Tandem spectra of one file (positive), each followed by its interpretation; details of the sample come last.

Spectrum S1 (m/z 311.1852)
{"ions": [[81.070, 17, "C6H9+"], [93.070, 22, "C7H9+"], [95.085, 25, "C7H11+"], [97.065, 18, "C6H9O+"], [99.044, 27, "C5H7O2+"], [107.085, 32, "C8H11+"], [109.065, 36, "C7H9O+"], [109.101, 18, "C8H13+"], [111.080, 16, "C7H11O+"], [123.080, 28, "C8H11O+"], [125.060, 31, "C7H9O2+"], [125.096, 100, "C8H13O+"], [133.101, 17, "C10H13+"], [135.080, 16, "C9H11O+"], [137.096, 17, "C9H13O+"], [149.096, 23, "C10H13O+"], [167.106, 19, "C10H15O2+"], [181.122, 20, "C11H17O2+"], [227.070, 32], [293.143, 22], [293.175, 17, "C17H25O4+"], [311.184, 58, "C17H27O5+ (precursor)"]]}
Interpretation: The ion is C17H27O5+. Another ion of the same compound would help confirm this. Confidence 0.96. Eluted at 179 s.

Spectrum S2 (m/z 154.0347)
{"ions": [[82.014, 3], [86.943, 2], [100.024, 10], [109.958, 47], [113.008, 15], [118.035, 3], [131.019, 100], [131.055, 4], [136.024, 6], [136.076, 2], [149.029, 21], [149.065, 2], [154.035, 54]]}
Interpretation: Unassigned. Eluted at 28 s.

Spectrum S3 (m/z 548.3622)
{"ions": [[87.044, 12, "C4H7O2+"], [89.060, 100, "C4H9O2+"], [90.063, 2], [103.039, 5, "C4H7O3+"], [131.069, 3], [133.086, 65, "C6H13O3+"], [177.112, 15, "C8H17O4+"], [410.223, 2], [503.307, 13, "C22H47O12+"], [548.366, 13, "C24H54NO12+ (precursor)"]]}
Interpretation: Ion C24H54NO12+, likely [M+NH4]+ of C24H50O12; structure open. Likely class: Organooxygen compounds. Confidence 0.94. Eluted at 167 s.
Candidates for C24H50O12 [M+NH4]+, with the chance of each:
  CCOCCOCCOCCOCCOCCOCCOCCOCCOCCOCCOCCO (in silico) (13%)
  not listed (87%)

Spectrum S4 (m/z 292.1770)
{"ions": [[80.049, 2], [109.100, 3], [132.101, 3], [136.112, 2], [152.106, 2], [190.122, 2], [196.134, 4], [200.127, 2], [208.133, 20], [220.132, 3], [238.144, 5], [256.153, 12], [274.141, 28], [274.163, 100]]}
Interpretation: No annotation. Eluted at 42 s.

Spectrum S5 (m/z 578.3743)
{"ions": [[87.044, 25, "C4H7O2+"], [89.060, 100, "C4H9O2+"], [103.075, 3], [107.070, 2], [129.091, 2], [131.070, 4, "C6H11O3+"], [133.086, 49, "C6H13O3+"], [175.096, 4], [177.112, 12, "C8H17O4+"], [242.024, 3], [261.042, 3], [286.049, 5], [304.061, 3], [316.060, 7], [561.347, 5, "C25H53O13+"]]}
Interpretation: Ion C25H56NO13+, likely [M+NH4]+ of C25H52O13; structure open. Likely class: Organooxygen compounds. Confidence 0.98. Eluted at 181 s.
Candidates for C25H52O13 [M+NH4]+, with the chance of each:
  COCCOCCOCCOCCOCCOCCOCCOCCOCCOCCOCCOCCO (30%)
  CC(O)COCCOCCOCCOCCOCCOCCOCCOCCOCCOCCOCCO (13%)
  OCCCOCCOCCOCCOCCOCCOCCOCCOCCOCCOCCOCCO (in silico) (4%)
  not listed (53%)

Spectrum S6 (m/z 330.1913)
{"ions": [[80.049, 2, "C5H6N+"], [81.070, 2, "C6H9+"], [84.044, 2, "C4H6NO+"], [86.060, 5, "C4H8NO+"], [95.049, 2, "C6H7O+"], [96.044, 2, "C5H6NO+"], [97.101, 2, "C7H13+"], [98.060, 1, "C5H8NO+"], [99.044, 1, "C5H7O2+"], [132.065, 17, "C5H10NO3+"], [137.096, 2, "C9H13O+"], [172.132, 1, "C9H18NO2+"], [180.138, 3, "C11H18NO+"], [208.133, 8, "C12H18NO2+"], [238.144, 1, "C13H20NO3+"], [246.149, 2, "C15H20NO2+"], [276.159, 2, "C16H22NO3+"], [284.186, 2, "C15H26NO4+"], [294.169, 13, "C16H24NO4+"], [312.180, 23, "C16H26NO5+"], [312.213, 2], [330.191, 100, "C16H28NO6+ (precursor)"]]}
Interpretation: Ion C16H28NO6+, likely [M+H]+ of C16H27NO6; structure open. Confidence 0.74. Eluted at 168 s.

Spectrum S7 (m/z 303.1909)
{"ions": [[84.081, 4, "C5H10N+"], [88.039, 2], [114.055, 23, "C5H8NO2+"], [115.086, 21, "C5H11N2O+"], [116.070, 100, "C5H10NO2+"], [121.039, 5, "C6H5N2O+"], [123.044, 4, "C7H7O2+"], [126.055, 3], [128.070, 8, "C6H10NO2+"], [141.102, 4], [144.065, 6, "C6H10NO3+"], [147.043, 4, "C9H7O2+"], [165.054, 4, "C9H9O3+"], [172.060, 40, "C7H10NO4+"], [188.126, 2], [189.087, 4, "C7H13N2O4+"], [200.164, 3], [223.055, 3], [240.160, 5, "C13H22NO3+"], [267.169, 3], [285.088, 7], [303.189, 17, "C14H27N2O5+ (precursor)"]]}
Interpretation: Ion C14H27N2O5+, likely [M+H]+ of C14H26N2O5; structure open. Likely class: Carboxylic acids and derivatives. Confidence 0.95. Eluted at 61 s.

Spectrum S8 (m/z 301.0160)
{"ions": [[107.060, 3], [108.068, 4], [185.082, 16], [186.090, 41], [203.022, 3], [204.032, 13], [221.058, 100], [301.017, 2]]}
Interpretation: Unassigned. Eluted at 43 s.

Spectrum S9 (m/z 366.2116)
{"ions": [[86.060, 24, "C4H8NO+"], [97.101, 4], [104.070, 100, "C4H10NO2+"], [122.081, 13, "C4H12NO3+"], [125.096, 4], [170.117, 3], [189.112, 3], [227.127, 4], [245.139, 3], [256.154, 5, "C13H22NO4+"], [348.201, 14, "C16H30NO7+"], [366.212, 41, "C16H32NO8+ (precursor)"]]}
Interpretation: The ion is C16H32NO8+. Confidence 0.98. Eluted at 147 s.

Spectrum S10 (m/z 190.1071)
{"ions": [[88.039, 7, "C3H6NO2+"], [88.075, 3], [95.085, 9, "C7H11+"], [100.003, 3], [100.039, 4], [101.890, 3], [106.086, 4], [112.112, 23, "C7H14N+"], [113.096, 3], [118.086, 4, "C5H12NO2+"], [118.884, 3], [119.084, 3], [129.091, 3], [130.122, 34], [144.080, 4], [144.102, 100, "C7H14NO2+"], [149.023, 6], [154.122, 3], [162.055, 14], [163.076, 3], [172.119, 5], [172.133, 14]]}
Interpretation: The ion is C8H16NO4+. Likely class: Carboxylic acids and derivatives. Confidence 1.00. Eluted at 101 s.

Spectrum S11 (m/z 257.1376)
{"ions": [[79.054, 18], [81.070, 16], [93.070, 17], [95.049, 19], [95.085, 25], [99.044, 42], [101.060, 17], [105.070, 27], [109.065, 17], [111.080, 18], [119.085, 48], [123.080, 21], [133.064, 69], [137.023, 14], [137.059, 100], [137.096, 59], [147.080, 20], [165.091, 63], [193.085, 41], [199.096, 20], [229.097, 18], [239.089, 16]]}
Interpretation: Unassigned. Eluted at 143 s.

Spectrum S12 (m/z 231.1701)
{"ions": [[81.070, 15, "C6H9+"], [86.096, 100, "C5H12N+"], [93.070, 91, "C7H9+"], [95.086, 20, "C7H11+"], [97.065, 92, "C6H9O+"], [111.080, 64, "C7H11O+"], [114.957, 13], [132.102, 69, "C6H14NO2+"], [139.075, 58, "C8H11O2+"], [171.116, 17], [173.096, 51], [185.165, 18, "C10H21N2O+"], [213.129, 20], [231.169, 66, "C11H23N2O3+ (precursor)"]]}
Interpretation: Ion C11H23N2O3+, likely [M+H]+ of C11H22N2O3; structure open. Likely class: Carboxylic acids and derivatives. Confidence 0.89. Eluted at 64 s.
Candidates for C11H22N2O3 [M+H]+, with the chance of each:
  2-(5-aminopentanoylamino)-4-methylpentanoic acid, CC(C)CC(NC(=O)CCCCN)C(=O)O (38%)
  Valylleucine, CC(C)CC(NC(=O)C(N)C(C)C)C(=O)O (3%)
  not listed (59%)

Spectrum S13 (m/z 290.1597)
{"ions": [[76.039, 7, "C2H6NO2+"], [84.044, 2], [86.024, 3], [102.055, 4], [109.101, 10, "C8H13+"], [130.050, 17, "C5H8NO3+"], [132.029, 3], [133.101, 3], [137.096, 3], [155.106, 3], [166.122, 7, "C10H16NO+"], [173.118, 3], [176.055, 6, "C6H10NO5+"], [184.133, 54, "C10H18NO2+"], [212.128, 17, "C11H18NO3+"], [226.143, 2], [230.138, 100, "C11H20NO4+"], [244.154, 8, "C12H22NO4+"], [290.160, 27, "C13H24NO6+ (precursor)"]]}
Interpretation: Ion C13H24NO6+, likely [M+H]+ of C13H23NO6; structure open. Likely class: Carboxylic acids and derivatives. Confidence 0.98. Eluted at 136 s.

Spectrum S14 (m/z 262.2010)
{"ions": [[118.086, 72, "C5H12NO2+"], [171.080, 28], [202.041, 25], [227.164, 100, "C13H23O3+"]]}
Interpretation: The ion is C13H28NO4+. Confidence 0.96. Eluted at 175 s.

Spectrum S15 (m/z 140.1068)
{"ions": [[79.054, 8, "C6H7+"], [80.050, 3, "C5H6N+"], [80.945, 2], [81.034, 2], [81.070, 6, "C6H9+"], [93.070, 2], [94.065, 4, "C6H8N+"], [94.073, 1], [95.049, 1], [95.085, 67, "C7H11+"], [96.081, 4, "C6H10N+"], [97.065, 6, "C6H9O+"], [97.101, 24, "C7H13+"], [105.070, 6, "C8H9+"], [111.080, 1], [112.112, 8, "C7H14N+"], [116.965, 8], [122.060, 15], [122.096, 15, "C8H12N+"], [123.080, 12, "C8H11O+"], [125.023, 5], [140.107, 100, "C8H14NO+ (precursor)"]]}
Interpretation: The ion is C8H14NO+. Confidence 1.00. Eluted at 114 s.

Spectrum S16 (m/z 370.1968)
{"ions": [[83.060, 3], [93.045, 2], [95.060, 11, "C5H7N2+"], [110.071, 29, "C5H8N3+"], [112.087, 2], [113.071, 2], [156.076, 4, "C6H10N3O2+"], [306.180, 4, "C16H24N3O3+"], [309.180, 4, "C16H25N2O4+"], [324.191, 87, "C16H26N3O4+"], [325.175, 3], [326.208, 4, "C16H28N3O4+"], [370.196, 100, "C17H28N3O6+ (precursor)"]]}
Interpretation: Ion C17H28N3O6+, likely [M+H]+ of C17H27N3O6; structure open. Likely class: Carboxylic acids and derivatives. Confidence 0.87. Eluted at 125 s.
Candidates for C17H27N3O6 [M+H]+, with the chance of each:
  O=C(O)CCCCCCCCC(O)C(=O)NC(Cc1cnc[nH]1)C(=O)O (in silico) (9%)
  O=C(O)CCCCCCCC(O)CC(=O)NC(Cc1cnc[nH]1)C(=O)O (in silico) (5%)
  not listed (86%)

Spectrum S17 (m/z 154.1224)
{"ions": [[79.054, 2, "C6H7+"], [81.070, 3, "C6H9+"], [83.085, 2, "C6H11+"], [91.054, 12, "C7H7+"], [93.070, 8, "C7H9+"], [95.049, 2, "C6H7O+"], [95.085, 4, "C7H11+"], [107.085, 2, "C8H11+"], [108.080, 3, "C7H10N+"], [109.101, 21, "C8H13+"], [110.096, 2, "C7H12N+"], [111.080, 3, "C7H11O+"], [111.117, 1, "C8H15+"], [112.047, 3], [112.083, 1], [119.085, 8, "C9H11+"], [125.096, 2, "C8H13O+"], [126.063, 2], [136.075, 2], [136.112, 7, "C9H14N+"], [137.096, 8, "C9H13O+"], [154.122, 100, "C9H16NO+ (precursor)"]]}
Interpretation: The ion is C9H16NO+. Confidence 1.00. Eluted at 156 s.

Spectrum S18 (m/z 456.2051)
{"ions": [[81.034, 3], [85.028, 14, "C4H5O2+"], [86.096, 20, "C5H12N+"], [88.039, 10, "C3H6NO2+"], [91.039, 6, "C3H7O3+"], [97.028, 12, "C5H5O2+"], [127.039, 9, "C6H7O3+"], [132.102, 19, "C6H14NO2+"], [143.057, 4], [144.101, 11, "C7H14NO2+"], [145.050, 5, "C6H9O4+"], [161.068, 4], [164.107, 10, "C10H14NO+"], [210.112, 23, "C11H16NO3+"], [212.127, 13, "C11H18NO3+"], [230.138, 56, "C11H20NO4+"], [248.149, 14, "C11H22NO5+"], [258.133, 62, "C12H20NO5+"], [276.144, 100, "C12H22NO6+"], [355.960, 3], [392.191, 6, "C17H30NO9+"], [438.195, 22, "C18H32NO11+"]]}
Interpretation: Ion C18H34NO12+, likely [M+H]+ of C18H33NO12; structure open. Confidence 0.97. Eluted at 25 s.
Candidates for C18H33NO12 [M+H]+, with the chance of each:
  CC(C)CC(NCC1(O)OCC(O)C(OC2OC(CO)C(O)C(O)C2O)C1O)C(=O)O (23%)
  CC(C)CC(NCC1(O)OC(CO)C(OC2OC(CO)C(O)C(O)C2O)C1O)C(=O)O (13%)
  not listed (64%)

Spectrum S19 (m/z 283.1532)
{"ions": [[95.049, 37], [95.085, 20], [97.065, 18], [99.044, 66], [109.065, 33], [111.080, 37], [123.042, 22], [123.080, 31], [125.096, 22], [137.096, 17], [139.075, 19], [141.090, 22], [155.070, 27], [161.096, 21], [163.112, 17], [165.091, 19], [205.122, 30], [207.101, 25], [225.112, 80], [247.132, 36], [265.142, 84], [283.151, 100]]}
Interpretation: Unknown. Eluted at 169 s.

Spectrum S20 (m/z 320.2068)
{"ions": [[84.081, 2], [88.076, 9, "C4H10NO+"], [97.101, 6, "C7H13+"], [107.085, 3], [114.091, 14, "C6H12NO+"], [125.096, 7, "C8H13O+"], [132.102, 100, "C6H14NO2+"], [150.112, 3], [189.112, 2], [215.127, 86, "C11H19O4+"], [302.197, 2], [320.207, 49, "C15H30NO6+ (precursor)"]]}
Interpretation: Ion C15H30NO6+, likely [M+H]+ of C15H29NO6; structure open. Confidence 0.98. Eluted at 154 s.
Candidates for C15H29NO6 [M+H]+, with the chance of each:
  O=C(O)CCCCCCCC(=O)OCCN(CCO)CCO (in silico) (13%)
  not listed (87%)

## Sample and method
Source given for the study: Homo sapiens
Acquired on: Q Exactive
Setting: house
Extract: ethanol
Material: surface swab
Title: Homechem LCMS data
Keywords: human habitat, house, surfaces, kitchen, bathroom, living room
